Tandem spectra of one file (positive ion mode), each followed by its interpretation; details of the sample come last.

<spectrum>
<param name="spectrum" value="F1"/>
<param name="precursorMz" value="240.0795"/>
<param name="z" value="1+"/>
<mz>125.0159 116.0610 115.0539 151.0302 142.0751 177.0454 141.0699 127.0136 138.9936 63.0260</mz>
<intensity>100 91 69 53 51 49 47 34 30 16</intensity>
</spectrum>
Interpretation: Ion formula C12H15ClNO2+; adduct and structure open. Class: Benzene and substituted derivatives. Retention time: 0.5 min.
Assigned peaks: 177.0454: C11H10Cl+; 151.0302: C9H8Cl+; 141.0699: C11H9+; 138.9936: C7H4ClO+; 125.0159: C7H6Cl+; 116.0610: C9H8+•; 115.0539: C9H7+

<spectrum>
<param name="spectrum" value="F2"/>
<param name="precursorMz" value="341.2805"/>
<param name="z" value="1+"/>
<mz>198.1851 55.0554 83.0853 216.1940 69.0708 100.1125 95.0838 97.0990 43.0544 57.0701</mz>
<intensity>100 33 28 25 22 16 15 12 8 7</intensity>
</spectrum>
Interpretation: CUDA (internal standard), C19H36N2O3, [M+H]+, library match (level 2). SMILES O=C(O)CCCCCCCCCCCNC(=O)NC1CCCCC1 The spectrum does not place double bonds or branches. Compound class: Lipids and lipid-like molecules / Fatty Acyls. Retention time: 0.7 min.
Assigned peaks: 198.1851: C12H24NO+; 100.1125: C6H14N+; 83.0853: C6H11+; 57.0701: C4H9+; 43.0544: C3H7+

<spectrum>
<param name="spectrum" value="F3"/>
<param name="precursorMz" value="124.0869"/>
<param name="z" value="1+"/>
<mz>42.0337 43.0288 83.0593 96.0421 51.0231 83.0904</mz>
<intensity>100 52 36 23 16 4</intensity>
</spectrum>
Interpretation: Ion formula C6H10N3+; adduct and structure open. Retention time: 0.8 min.
Assigned peaks: 83.0593: C4H7N2+; 51.0231: C4H3+; 42.0337: C2H4N+

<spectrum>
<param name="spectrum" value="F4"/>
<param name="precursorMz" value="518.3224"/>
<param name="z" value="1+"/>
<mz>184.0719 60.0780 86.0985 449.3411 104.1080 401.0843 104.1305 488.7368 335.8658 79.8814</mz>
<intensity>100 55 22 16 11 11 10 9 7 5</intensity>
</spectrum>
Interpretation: [M+H]+ of LPC 18:3, C26H48NO7P (rule-based lipid annotation). Retention time: 0.9 min.
Assigned peaks: 184.0719: C9H12O4+•

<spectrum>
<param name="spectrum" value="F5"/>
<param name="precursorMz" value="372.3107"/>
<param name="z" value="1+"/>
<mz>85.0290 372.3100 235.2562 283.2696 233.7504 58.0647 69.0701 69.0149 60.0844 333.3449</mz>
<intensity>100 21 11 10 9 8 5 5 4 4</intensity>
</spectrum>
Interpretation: Ion formula C21H42NO4+; adduct and structure open. Class: Fatty Acyls. Retention time: 1.0 min.
Assigned peaks: 372.3100: C21H42NO4+ (precursor); 85.0290: C4H5O2+; 69.0701: C5H9+; 58.0647: C3H8N+

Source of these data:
Organism or sample type: Mus musculus
Preparation in this study: Plasma lipidomics by CSH column LC-QTOF (Agilent 6530B), positive mode, MS/MS of pooled samples.
Sample metadata: material: plasma; method: CSH lipidomics, positive mode, MS/MS, Agilent 6530B QTOF; strain: NOD; health: non-diabetic
Data set: Metabolomics Workbench ST000075 - GNPS - Combined Metabolomics and Lipidomics of Type 1 Diabetes (QTOF)
